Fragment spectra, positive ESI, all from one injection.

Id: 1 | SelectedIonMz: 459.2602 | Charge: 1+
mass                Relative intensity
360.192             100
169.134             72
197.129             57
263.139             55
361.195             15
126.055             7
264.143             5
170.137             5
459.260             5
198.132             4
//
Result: Ion C24H35N4O5+, likely [M+H]+ of C24H34N4O5; structure open. Likely class: Polypeptides. tR 2.8 min.
Possible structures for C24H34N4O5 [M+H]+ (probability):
CC(C)C(N)C(=O)N1CCCC1C(=O)N1CCCC1C(=O)NC(Cc1ccccc1)C(=O)O (in silico): 0.23
something else: 0.77
Peak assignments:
126.055: C6H8NO2+
169.134: C9H17N2O+
197.129: C10H17N2O2+
263.139: C14H19N2O3+
360.192: C19H26N3O4+ (C5H9NO lost)
459.260: C24H35N4O5+ (precursor)

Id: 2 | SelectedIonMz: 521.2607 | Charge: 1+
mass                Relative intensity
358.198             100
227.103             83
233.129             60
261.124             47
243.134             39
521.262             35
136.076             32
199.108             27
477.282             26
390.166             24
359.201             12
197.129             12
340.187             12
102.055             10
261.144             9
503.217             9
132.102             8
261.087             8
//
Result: Ion C25H37N4O8+, likely [M+H]+ of C25H36N4O8; structure open. tR 2.8 min.
Peak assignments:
102.055: C4H8NO2+
132.102: C6H14NO2+
136.076: C8H10NO+
197.129: C10H17N2O2+
199.108: C9H15N2O3+
227.103: C10H15N2O4+
233.129: C13H17N2O2+
243.134: C11H19N2O4+
261.087: C13H13N2O4+
261.124: C14H17N2O3+
261.144: C11H21N2O5+
340.187: C16H26N3O5+
358.198: C16H28N3O6+
390.166: C19H24N3O6+
521.262: C25H37N4O8+ (precursor)

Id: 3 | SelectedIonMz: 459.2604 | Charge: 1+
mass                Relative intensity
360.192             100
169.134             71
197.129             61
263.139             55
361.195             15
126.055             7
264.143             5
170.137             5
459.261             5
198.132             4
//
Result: Ion C24H35N4O5+, likely [M+H]+ of C24H34N4O5; structure open. Likely class: Polypeptides. tR 2.9 min.
Possible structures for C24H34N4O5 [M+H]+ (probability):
CC(C)C(N)C(=O)N1CCCC1C(=O)N1CCCC1C(=O)NC(Cc1ccccc1)C(=O)O (in silico): 0.23
something else: 0.77
Peak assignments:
126.055: C6H8NO2+
169.134: C9H17N2O+
197.129: C10H17N2O2+
263.139: C14H19N2O3+
360.192: C19H26N3O4+ (C5H9NO lost)
459.261: C24H35N4O5+ (precursor)

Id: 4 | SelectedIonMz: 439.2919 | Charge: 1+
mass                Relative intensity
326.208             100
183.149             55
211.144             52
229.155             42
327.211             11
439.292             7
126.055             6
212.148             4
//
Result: Ion C22H39N4O5+, likely [M+H]+ of C22H38N4O5; structure open. Likely class: Polypeptides. tR 2.9 min.
Possible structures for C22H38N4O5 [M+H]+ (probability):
CC(C)CC(N)C(=O)N1CCCC1C(=O)N1CCCC1C(=O)NC(CC(C)C)C(=O)O: 0.09
CCC(C)C(N)C(=O)N1CCCC1C(=O)N1CCCC1C(=O)NC(CC(C)C)C(=O)O (in silico): 0.07
CCC(C)C(NC(=O)C1CCCN1C(=O)C1CCCN1C(=O)C(N)CC(C)C)C(=O)O (in silico): 0.04
CCC(C)C(N)C(=O)N1CCCC1C(=O)N1CCCC1C(=O)NC(C(=O)O)C(C)CC (in silico): 0.04
something else: 0.76
Peak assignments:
126.055: C6H8NO2+
183.149: C10H19N2O+
211.144: C11H19N2O2+
229.155: C11H21N2O3+
326.208: C16H28N3O4+
439.292: C22H39N4O5+ (precursor)

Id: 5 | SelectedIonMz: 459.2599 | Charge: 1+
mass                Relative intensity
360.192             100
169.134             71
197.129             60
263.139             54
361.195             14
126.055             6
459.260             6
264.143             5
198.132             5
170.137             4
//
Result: Ion C24H35N4O5+, likely [M+H]+ of C24H34N4O5; structure open. Likely class: Polypeptides. tR 3.0 min.
Possible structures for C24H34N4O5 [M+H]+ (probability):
CC(C)C(N)C(=O)N1CCCC1C(=O)N1CCCC1C(=O)NC(Cc1ccccc1)C(=O)O (in silico): 0.23
something else: 0.77
Peak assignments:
126.055: C6H8NO2+
169.134: C9H17N2O+
197.129: C10H17N2O2+
263.139: C14H19N2O3+
360.192: C19H26N3O4+ (C5H9NO lost)
459.260: C24H35N4O5+ (precursor)

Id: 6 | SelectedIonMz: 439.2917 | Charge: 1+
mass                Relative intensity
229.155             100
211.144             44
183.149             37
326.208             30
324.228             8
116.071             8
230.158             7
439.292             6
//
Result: Ion C22H39N4O5+, likely [M+H]+ of C22H38N4O5; structure open. Likely class: Polypeptides. tR 3.0 min.
Possible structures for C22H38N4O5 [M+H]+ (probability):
CC(C)CC(N)C(=O)N1CCCC1C(=O)N1CCCC1C(=O)NC(CC(C)C)C(=O)O: 0.09
CCC(C)C(N)C(=O)N1CCCC1C(=O)N1CCCC1C(=O)NC(CC(C)C)C(=O)O (in silico): 0.07
CCC(C)C(NC(=O)C1CCCN1C(=O)C1CCCN1C(=O)C(N)CC(C)C)C(=O)O (in silico): 0.04
CCC(C)C(N)C(=O)N1CCCC1C(=O)N1CCCC1C(=O)NC(C(=O)O)C(C)CC (in silico): 0.04
something else: 0.76
Peak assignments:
116.071: C5H10NO2+
183.149: C10H19N2O+
211.144: C11H19N2O2+
229.155: C11H21N2O3+
324.228: C17H30N3O3+
326.208: C16H28N3O4+
439.292: C22H39N4O5+ (precursor)

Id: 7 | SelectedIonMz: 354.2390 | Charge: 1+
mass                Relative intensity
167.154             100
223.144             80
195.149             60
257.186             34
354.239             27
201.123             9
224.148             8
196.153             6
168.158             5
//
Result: Ion C18H32N3O4+, likely [M+H]+ of C18H31N3O4; structure open. Likely class: Carboxylic acids and derivatives. tR 3.0 min.
Peak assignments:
167.154: C10H19N2+
195.149: C11H19N2O+
201.123: C9H17N2O3+
223.144: C12H19N2O2+
257.186: C13H25N2O3+ (C5H7NO lost)
354.239: C18H32N3O4+ (precursor)

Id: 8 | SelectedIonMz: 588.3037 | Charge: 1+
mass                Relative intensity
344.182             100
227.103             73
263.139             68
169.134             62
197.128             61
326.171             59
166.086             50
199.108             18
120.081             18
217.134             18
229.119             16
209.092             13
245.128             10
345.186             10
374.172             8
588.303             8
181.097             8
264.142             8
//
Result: Ion C29H42N5O8+, likely [M+H]+ of C29H41N5O8; structure open. Likely class: Polypeptides. tR 3.0 min.
Peak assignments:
120.081: C8H10N+
166.086: C9H12NO2+
169.134: C9H17N2O+
181.097: C9H13N2O2+
197.128: C10H17N2O2+
199.108: C9H15N2O3+
209.092: C10H13N2O3+
217.134: C13H17N2O+
227.103: C10H15N2O4+
229.119: C10H17N2O4+
245.128: C14H17N2O2+
263.139: C14H19N2O3+
326.171: C15H24N3O5+
344.182: C15H26N3O6+
588.303: C29H42N5O8+ (precursor)

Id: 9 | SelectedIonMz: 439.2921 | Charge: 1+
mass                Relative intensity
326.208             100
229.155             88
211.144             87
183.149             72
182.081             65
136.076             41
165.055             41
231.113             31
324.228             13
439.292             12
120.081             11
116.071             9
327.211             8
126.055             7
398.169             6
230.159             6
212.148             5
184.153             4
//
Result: Ion C22H39N4O5+, likely [M+H]+ of C22H38N4O5; structure open. Likely class: Polypeptides. tR 3.1 min.
Possible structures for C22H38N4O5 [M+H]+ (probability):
CC(C)CC(N)C(=O)N1CCCC1C(=O)N1CCCC1C(=O)NC(CC(C)C)C(=O)O: 0.09
CCC(C)C(N)C(=O)N1CCCC1C(=O)N1CCCC1C(=O)NC(CC(C)C)C(=O)O (in silico): 0.07
CCC(C)C(NC(=O)C1CCCN1C(=O)C1CCCN1C(=O)C(N)CC(C)C)C(=O)O (in silico): 0.04
CCC(C)C(N)C(=O)N1CCCC1C(=O)N1CCCC1C(=O)NC(C(=O)O)C(C)CC (in silico): 0.04
something else: 0.76
Peak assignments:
116.071: C5H10NO2+
120.081: C8H10N+
126.055: C6H8NO2+
136.076: C8H10NO+
165.055: C9H9O3+
182.081: C9H12NO3+
183.149: C10H19N2O+
211.144: C11H19N2O2+
229.155: C11H21N2O3+
231.113: C13H15N2O2+
324.228: C17H30N3O3+
326.208: C16H28N3O4+
439.292: C22H39N4O5+ (precursor)

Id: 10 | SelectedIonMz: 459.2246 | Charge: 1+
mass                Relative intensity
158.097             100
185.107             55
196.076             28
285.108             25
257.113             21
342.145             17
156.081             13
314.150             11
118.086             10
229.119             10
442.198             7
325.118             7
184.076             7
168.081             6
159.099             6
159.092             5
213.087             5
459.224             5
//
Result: Ion C23H31N4O6+, likely [M+H]+ of C23H30N4O6; structure open. Likely class: Carboxylic acids and derivatives. tR 3.2 min.
Peak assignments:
118.086: C5H12NO2+
156.081: C11H10N+
158.097: C11H12N+
159.092: C10H11N2+
168.081: C12H10N+
184.076: C12H10NO+
185.107: C12H13N2+
196.076: C13H10NO+
213.087: C9H13N2O4+
229.119: C10H17N2O4+
257.113: C11H17N2O5+
285.108: C12H17N2O6+
314.150: C17H20N3O3+
325.118: C18H17N2O4+
342.145: C18H20N3O4+
442.198: C23H28N3O6+ (NH3 lost)
459.224: C23H31N4O6+ (precursor)

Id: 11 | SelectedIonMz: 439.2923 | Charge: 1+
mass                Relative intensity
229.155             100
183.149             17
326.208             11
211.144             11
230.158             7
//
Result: Ion C22H39N4O5+, likely [M+H]+ of C22H38N4O5; structure open. Likely class: Polypeptides. tR 3.3 min.
Possible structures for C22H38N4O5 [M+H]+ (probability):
CC(C)CC(N)C(=O)N1CCCC1C(=O)N1CCCC1C(=O)NC(CC(C)C)C(=O)O: 0.13
CCC(C)C(N)C(=O)N1CCCC1C(=O)N1CCCC1C(=O)NC(CC(C)C)C(=O)O (in silico): 0.06
CCC(C)C(N)C(=O)N1CCCC1C(=O)N1CCCC1C(=O)NC(C(=O)O)C(C)CC (in silico): 0.05
CCC(C)C(NC(=O)C1CCCN1C(=O)C1CCCN1C(=O)C(N)CC(C)C)C(=O)O (in silico): 0.04
something else: 0.72
Peak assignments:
183.149: C10H19N2O+
211.144: C11H19N2O2+
229.155: C11H21N2O3+
326.208: C16H28N3O4+

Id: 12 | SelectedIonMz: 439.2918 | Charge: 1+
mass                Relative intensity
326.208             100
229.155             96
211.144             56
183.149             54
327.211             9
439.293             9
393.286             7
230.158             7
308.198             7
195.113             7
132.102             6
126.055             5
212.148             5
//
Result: Ion C22H39N4O5+, likely [M+H]+ of C22H38N4O5; structure open. Likely class: Polypeptides. tR 3.6 min.
Possible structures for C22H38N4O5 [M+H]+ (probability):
CC(C)CC(N)C(=O)N1CCCC1C(=O)N1CCCC1C(=O)NC(CC(C)C)C(=O)O: 0.09
CCC(C)C(N)C(=O)N1CCCC1C(=O)N1CCCC1C(=O)NC(CC(C)C)C(=O)O (in silico): 0.07
CCC(C)C(NC(=O)C1CCCN1C(=O)C1CCCN1C(=O)C(N)CC(C)C)C(=O)O (in silico): 0.04
CCC(C)C(N)C(=O)N1CCCC1C(=O)N1CCCC1C(=O)NC(C(=O)O)C(C)CC (in silico): 0.04
something else: 0.76
Peak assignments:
126.055: C6H8NO2+
132.102: C6H14NO2+
183.149: C10H19N2O+
195.113: C10H15N2O2+
211.144: C11H19N2O2+
229.155: C11H21N2O3+
308.198: C16H26N3O3+
326.208: C16H28N3O4+
393.286: C21H37N4O3+ (CH2O2 lost)
439.293: C22H39N4O5+ (precursor)

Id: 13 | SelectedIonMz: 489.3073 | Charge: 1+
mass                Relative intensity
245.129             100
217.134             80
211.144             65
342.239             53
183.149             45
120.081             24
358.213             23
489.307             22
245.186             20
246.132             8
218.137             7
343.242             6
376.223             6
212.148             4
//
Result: Ion C26H41N4O5+, likely [M+H]+ of C26H40N4O5; structure open. Likely class: Polypeptides. tR 3.8 min.
Peak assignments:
120.081: C8H10N+
183.149: C10H19N2O+
211.144: C11H19N2O2+
217.134: C13H17N2O+
245.129: C14H17N2O2+
245.186: C12H25N2O3+
342.239: C17H32N3O4+
358.213: C20H28N3O3+
376.223: C20H30N3O4+
489.307: C26H41N4O5+ (precursor)

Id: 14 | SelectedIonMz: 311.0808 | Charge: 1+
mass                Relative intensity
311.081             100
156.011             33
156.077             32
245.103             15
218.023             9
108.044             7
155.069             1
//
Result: [M+H]+ of Sulfadimethoxine (C12H14N4O4S); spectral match. COc1cc(NS(=O)(=O)c2ccc(N)cc2)nc(OC)n1. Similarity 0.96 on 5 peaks. tR 3.8 min.
Peak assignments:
108.044: C6H6NO+
156.011: C6H6NO2S+
156.077: C6H10N3O2+
218.023: C6H8N3O4S+ (C6H7N lost)
245.103: C12H13N4O2+ (H2O2S lost)
311.081: C12H15N4O4S+ (precursor)

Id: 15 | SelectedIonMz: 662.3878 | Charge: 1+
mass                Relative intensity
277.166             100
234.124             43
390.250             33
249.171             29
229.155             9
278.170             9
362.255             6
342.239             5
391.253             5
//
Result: No annotation. tR 3.9 min.

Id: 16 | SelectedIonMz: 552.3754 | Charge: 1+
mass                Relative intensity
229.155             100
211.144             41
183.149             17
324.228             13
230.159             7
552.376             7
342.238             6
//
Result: Ion C28H50N5O6+, likely [M+H]+ of C28H49N5O6; structure open. tR 3.9 min.
Possible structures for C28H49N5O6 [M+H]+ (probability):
CC(C)CC(N)C(=O)N1CCCC1C(=O)NC(CC(C)C)C(=O)N1CCCC1C(=O)NC(CC(C)C)C(=O)O: 0.33
CCC(C)C(N)C(=O)N1CCCC1C(=O)NC(C(=O)N1CCCC1C(=O)NC(C(=O)O)C(C)CC)C(C)CC (in silico): 0.10
something else: 0.57
Peak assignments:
183.149: C10H19N2O+
211.144: C11H19N2O2+
229.155: C11H21N2O3+
324.228: C17H30N3O3+
342.238: C17H32N3O4+
552.376: C28H50N5O6+ (precursor)

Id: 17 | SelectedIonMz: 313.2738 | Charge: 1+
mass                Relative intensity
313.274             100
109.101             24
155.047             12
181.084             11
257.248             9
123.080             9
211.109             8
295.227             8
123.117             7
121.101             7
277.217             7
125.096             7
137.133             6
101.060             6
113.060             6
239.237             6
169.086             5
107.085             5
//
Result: Ion formula C19H37O3+; adduct and structure open. tR 7.2 min.
Peak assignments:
101.060: C5H9O2+
107.085: C8H11+
109.101: C8H13+
113.060: C6H9O2+
121.101: C9H13+
123.080: C8H11O+
123.117: C9H15+
125.096: C8H13O+
137.133: C10H17+
239.237: C16H31O+ (C3H6O2 lost)
257.248: C16H33O2+ (C3H4O lost)
313.274: C19H37O3+ (precursor)

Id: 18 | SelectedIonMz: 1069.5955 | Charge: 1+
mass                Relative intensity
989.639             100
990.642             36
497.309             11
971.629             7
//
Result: Unknown. tR 7.6 min.

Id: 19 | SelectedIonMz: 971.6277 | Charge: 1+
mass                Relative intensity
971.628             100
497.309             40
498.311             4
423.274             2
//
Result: Unknown. tR 8.0 min.

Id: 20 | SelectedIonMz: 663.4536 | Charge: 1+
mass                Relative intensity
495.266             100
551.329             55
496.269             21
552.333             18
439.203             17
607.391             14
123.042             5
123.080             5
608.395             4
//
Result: Level 3: C42H63O4P | [M+H]+ | Tris(2,4-di-tert-butylphenyl)phosphate or isomer | CC(C)(C)c1ccc(OP(=O)(Oc2ccc(C(C)(C)C)cc2C(C)(C)C)Oc2ccc(C(C)(C)C)cc2C(C)(C)C)c(C(C)(C)C)c1. Class: Organic acids and derivatives > Organic phosphoric acids and derivatives. tR 8.4 min.
Peak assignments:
439.203: C26H32O4P+
495.266: C30H40O4P+
551.329: C34H48O4P+
607.391: C38H56O4P+ (C4H8 lost)

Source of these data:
Species: Mycobacterium sp. BK558
Acquired on: Q Exactive
Study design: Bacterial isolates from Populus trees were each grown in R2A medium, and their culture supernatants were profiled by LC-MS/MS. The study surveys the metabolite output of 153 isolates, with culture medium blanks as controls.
Sample metadata: extract: methanol-water (1:1); material: culture supernatant; medium: R2A; method: C18 reverse phase, positive mode, Q Exactive; strain: Mycobacterium sp. BK558
Title: Populus trees 153 microbial isolates
